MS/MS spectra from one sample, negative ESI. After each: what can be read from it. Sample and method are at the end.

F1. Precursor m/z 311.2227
129.0923 , 34 C7H13O2- / 139.1128 , 76 C9H15O- / 171.1026 , 353 C9H15O3- / 185.1184 , 60 C10H17O3- / 197.1188 , 41 C11H17O3- / 201.1133 , 85 C10H17O4- / 211.1342 , 67 C12H19O3- / 275.2014 , 31 C18H27O2- loss of 2 H2O / 293.2121 , 136 C18H29O3- loss of H2O / 311.2227 , 999 C18H31O4- precursor
Call: The ion is C18H31O4-. Estimated probability 1.00. Collision energy 27.5.

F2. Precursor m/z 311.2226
125.0974 , 38 C8H13O- / 141.0920 , 22 C8H13O2- / 153.0922 , 18 C9H13O2- / 155.1443 , 18 C10H19O- / 171.1024 , 18 C9H15O3- / 200.1060 , 32 / 249.2222 , 23 C17H29O- loss of CH2O3 / 267.2332 , 17 C17H31O2- loss of CO2 / 293.2127 , 73 C18H29O3- loss of H2O / 311.2227 , 999 C18H31O4- precursor
Call: The ion is C18H31O4-. Class: Fatty Acyls. Estimated probability 1.00. Collision energy 27.5.

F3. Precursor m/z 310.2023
71.0501 , 44 C4H7O- / 98.0374 , 61 / 111.0452 , 30 C6H7O2- / 230.1914 , 65 C16H24N- loss of CH4O4 / 234.1497 , 40 C14H20NO2- loss of C3H8O2 / 252.1604 , 39 C14H22NO3- loss of C3H6O / 256.1701 , 18 C17H22NO- loss of 3 H2O / 274.1812 , 78 C17H24NO2- loss of 2 H2O / 292.1918 , 166 C17H26NO3- loss of H2O / 310.2023 , 999 C17H28NO4- precursor
Call: The ion is C17H28NO4-. Estimated probability 0.99. Collision energy 27.5.

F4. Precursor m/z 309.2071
97.0294 , 112 C5H5O2- / 151.0402 , 215 C8H7O3- / 151.0765 , 122 C9H11O2- / 152.0843 , 725 C9H12O2-• / 171.1027 , 132 C9H15O3- / 209.1547 , 608 C13H21O2- / 252.1006 , 113 / 265.1809 , 151 C16H25O3- loss of C2H4O / 291.1964 , 838 C18H27O3- loss of H2O / 309.2069 , 999 C18H29O4- precursor
Call: The ion is C18H29O4-. Estimated probability 1.00. Collision energy 27.5.

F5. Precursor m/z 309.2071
125.0971 , 73 C8H13O- / 139.1128 , 41 C9H15O- / 152.0840 , 44 / 199.0979 , 48 C10H15O4- / 200.1054 , 48 / 209.1183 , 108 C12H17O3- / 247.2066 , 153 C17H27O- loss of CH2O3 / 265.2180 , 45 C17H29O2- loss of CO2 / 291.1966 , 488 C18H27O3- loss of H2O / 309.2067 , 999 C18H29O4- precursor
Call: The ion is C18H29O4-. Estimated probability 1.00. Collision energy 27.5.

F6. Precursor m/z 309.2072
80.0269 , 104 C5H4O-• / 83.0502 , 230 C5H7O- / 84.0216 , 120 / 137.0973 , 392 C9H13O- / 155.1078 , 420 C9H15O2- / 171.1029 , 457 C9H15O3- / 193.1233 , 251 C12H17O2- / 209.1552 , 117 C13H21O2- / 291.1965 , 909 C18H27O3- loss of H2O / 309.2061 , 999 C18H29O4- precursor
Call: The ion is C18H29O4-. Estimated probability 1.00. Collision energy 27.5.

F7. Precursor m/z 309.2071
111.0815 , 276 C7H11O- / 169.1236 , 70 C10H17O2- / 197.1182 , 999 C11H17O3- / 198.1215 , 57 / 199.1342 , 42 C11H19O3- / 211.1340 , 125 C12H19O3- loss of C6H10O / 227.1295 , 35 / 263.2016 , 83 C17H27O2- loss of CH2O2 / 291.1959 , 196 C18H27O3- loss of H2O / 309.2071 , 430 C18H29O4- precursor
Call: The ion is C18H29O4-. Estimated probability 1.00. Collision energy 27.5.

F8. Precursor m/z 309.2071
97.0295 , 181 C5H5O2- / 171.1025 , 67 C9H15O3- / 195.1391 , 136 C12H19O2- / 221.1549 , 83 C14H21O2- loss of C4H8O2 / 233.1546 , 51 C15H21O2- loss of C3H8O2 / 247.2068 , 53 C17H27O- loss of CH2O3 / 251.1648 , 154 C15H23O3- loss of C3H6O / 291.1964 , 901 C18H27O3- loss of H2O / 292.2004 , 73 / 309.2069 , 999 C18H29O4- precursor
Call: The ion is C18H29O4-. Estimated probability 1.00. Collision energy 27.5.

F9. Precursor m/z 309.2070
83.0138 , 124 C4H3O2- / 125.0970 , 131 C8H13O- / 139.1127 , 138 C9H15O- / 163.1128 , 109 C11H15O- / 165.1285 , 174 C11H17O- / 209.1182 , 617 C12H17O3- / 247.2067 , 152 C17H27O- loss of CH2O3 / 291.1964 , 999 C18H27O3- loss of H2O / 292.2002 , 92 / 309.2066 , 350 C18H29O4- precursor
Call: The ion is C18H29O4-. Estimated probability 1.00. Collision energy 27.5.

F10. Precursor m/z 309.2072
125.0973 , 52 C8H13O- / 152.0840 , 30 C9H12O2-• / 171.1028 , 40 C9H15O3- / 199.0978 , 39 C10H15O4- / 200.1053 , 57 / 201.1131 , 36 C10H17O4- / 247.2060 , 53 C17H27O- loss of CH2O3 / 265.2153 , 19 / 291.1967 , 148 C18H27O3- loss of H2O / 309.2069 , 999 C18H29O4- precursor
Call: The ion is C18H29O4-. Estimated probability 1.00. Collision energy 27.5.

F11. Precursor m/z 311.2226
115.0764 , 11 C6H11O2- / 127.0760 , 13 C7H11O2- / 167.1442 , 38 C11H19O- / 183.1386 , 30 C11H19O2- / 195.1388 , 120 C12H19O2- / 211.1341 , 12 C12H19O3- / 213.1498 , 11 C12H21O3- loss of C6H10O / 242.1517 , 14 / 293.2117 , 78 C18H29O3- loss of H2O / 311.2226 , 999 C18H31O4- precursor
Call: The ion is C18H31O4-. Estimated probability 1.00. Collision energy 27.5.

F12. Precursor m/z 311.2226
125.0973 , 52 C8H13O- / 141.0919 , 23 C8H13O2- / 153.0921 , 27 C9H13O2- / 155.1440 , 25 C10H19O- / 171.1024 , 25 C9H15O3- / 200.1055 , 34 / 249.2223 , 42 C17H29O- loss of CH2O3 / 267.2328 , 25 C17H31O2- loss of CO2 / 293.2126 , 89 C18H29O3- loss of H2O / 311.2227 , 999 C18H31O4- precursor
Call: The ion is C18H31O4-. Estimated probability 1.00. Collision energy 27.5.

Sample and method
Species named by the depositors: Stemona japonica
Acquired on: Q Exactive
Data set: Reference metabolome of Stemona japonica, several tissues, redundant spectra removed
